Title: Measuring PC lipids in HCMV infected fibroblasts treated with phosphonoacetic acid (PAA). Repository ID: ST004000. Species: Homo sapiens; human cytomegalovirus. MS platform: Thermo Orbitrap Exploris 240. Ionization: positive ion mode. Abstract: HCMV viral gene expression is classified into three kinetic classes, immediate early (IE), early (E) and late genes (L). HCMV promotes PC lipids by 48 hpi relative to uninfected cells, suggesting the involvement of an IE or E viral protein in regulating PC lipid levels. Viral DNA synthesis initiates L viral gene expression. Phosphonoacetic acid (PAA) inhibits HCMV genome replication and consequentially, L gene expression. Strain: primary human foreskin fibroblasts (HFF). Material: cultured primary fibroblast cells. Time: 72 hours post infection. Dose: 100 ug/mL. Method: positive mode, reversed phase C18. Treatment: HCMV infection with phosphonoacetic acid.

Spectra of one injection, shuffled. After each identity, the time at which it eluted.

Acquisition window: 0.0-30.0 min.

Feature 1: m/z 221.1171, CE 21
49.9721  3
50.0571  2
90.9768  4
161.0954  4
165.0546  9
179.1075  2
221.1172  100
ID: The ion is C13H17O3+. (p = 1.00). It comes off at 1590 s.
Peak assignments: 161.0954 = C11H13O+ (loss of C2H4O2) | 165.0546 = C9H9O3+ (loss of C4H8) | 179.1075 = C11H15O2+ (loss of C2H2O) | 221.1172 = C13H17O3+ precursor

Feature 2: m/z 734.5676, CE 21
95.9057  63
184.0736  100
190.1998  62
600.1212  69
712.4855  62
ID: phosphatidylcholine; PC 32:0; C40H80NO8P; [M+H]+. It comes off at 1380 s.
Peak assignments: 184.0736 = C5H15NO4P+

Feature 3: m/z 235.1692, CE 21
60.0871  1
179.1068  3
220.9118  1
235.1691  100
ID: The ion is C15H23O2+. (p = 0.93). It comes off at 1457 s.
Peak assignments: 179.1068 = C11H15O2+ (loss of C4H8) | 235.1691 = C15H23O2+ precursor

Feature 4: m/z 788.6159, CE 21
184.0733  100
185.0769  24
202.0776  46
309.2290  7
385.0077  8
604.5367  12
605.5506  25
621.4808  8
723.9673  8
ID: phosphatidylcholine; PC 36:1; C44H86NO8P; [M+H]+. Sum composition; the individual chains are not resolved. It comes off at 1340 s.
Peak assignments: 184.0733 = C5H15NO4P+ | 605.5506 = C39H73O4+

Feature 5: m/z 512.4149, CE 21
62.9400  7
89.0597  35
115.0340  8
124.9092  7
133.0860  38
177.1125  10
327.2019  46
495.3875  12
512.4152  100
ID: Likely formula C26H54O8 ([M+NH4]+, ion C26H58NO8+). Class: Organooxygen compounds. (p = 0.94). It comes off at 1604 s.
Candidates for C26H54O8 [M+NH4]+, with the chance of each: Dodecylheptaglycol, CCCCCCCCCCCCOCCOCCOCCOCCOCCOCCOCCO, p=0.18 | CCCCCCCCCCC(C)OCCOCCOCCOCCOCCOCCOCCO (in silico), p=0.07 | CCCCCCCC(CCCC)OCCOCCOCCOCCOCCOCCOCCO, p=0.06 | other, p=0.69
Peak assignments: 89.0597 = C4H9O2+ | 133.0860 = C6H13O3+ | 177.1125 = C8H17O4+ | 327.2019 = C14H31O8+ | 512.4152 = C26H58NO8+ precursor

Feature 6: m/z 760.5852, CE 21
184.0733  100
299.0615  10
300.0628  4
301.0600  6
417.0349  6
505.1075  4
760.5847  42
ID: Likely formula C42H82NO8P ([M+H]+, ion C42H83NO8P+). Class: Glycerophospholipids. (p = 0.95). It comes off at 1588 s.
Peak assignments: 184.0733 = C5H15NO4P+ | 760.5847 = C42H83NO8P+ precursor

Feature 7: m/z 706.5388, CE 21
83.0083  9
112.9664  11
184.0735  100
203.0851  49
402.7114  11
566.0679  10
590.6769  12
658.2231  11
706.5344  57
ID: Lipid: PC 30:0 (C38H76NO8P, [M+H]+). Sum composition; the individual chains are not resolved. It comes off at 1341 s.
Peak assignments: 184.0735 = C5H15NO4P+ | 203.0851 = C16H11+ | 706.5344 = C38H77NO8P+ precursor

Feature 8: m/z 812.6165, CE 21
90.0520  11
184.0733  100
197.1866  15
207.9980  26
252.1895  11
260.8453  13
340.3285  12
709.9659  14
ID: Lipid: PC 38:3 (C46H86NO8P, [M+H]+). Sum composition; the individual chains are not resolved. It comes off at 1342 s.
Peak assignments: 184.0733 = C5H15NO4P+

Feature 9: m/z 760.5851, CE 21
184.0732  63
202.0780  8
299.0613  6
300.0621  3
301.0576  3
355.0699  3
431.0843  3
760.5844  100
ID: Level 3: PC 34:1 | C42H82NO8P | [M+H]+. Sum composition; the individual chains are not resolved. It comes off at 1339 s.
Peak assignments: 184.0732 = C5H15NO4P+ | 760.5844 = C42H83NO8P+ precursor
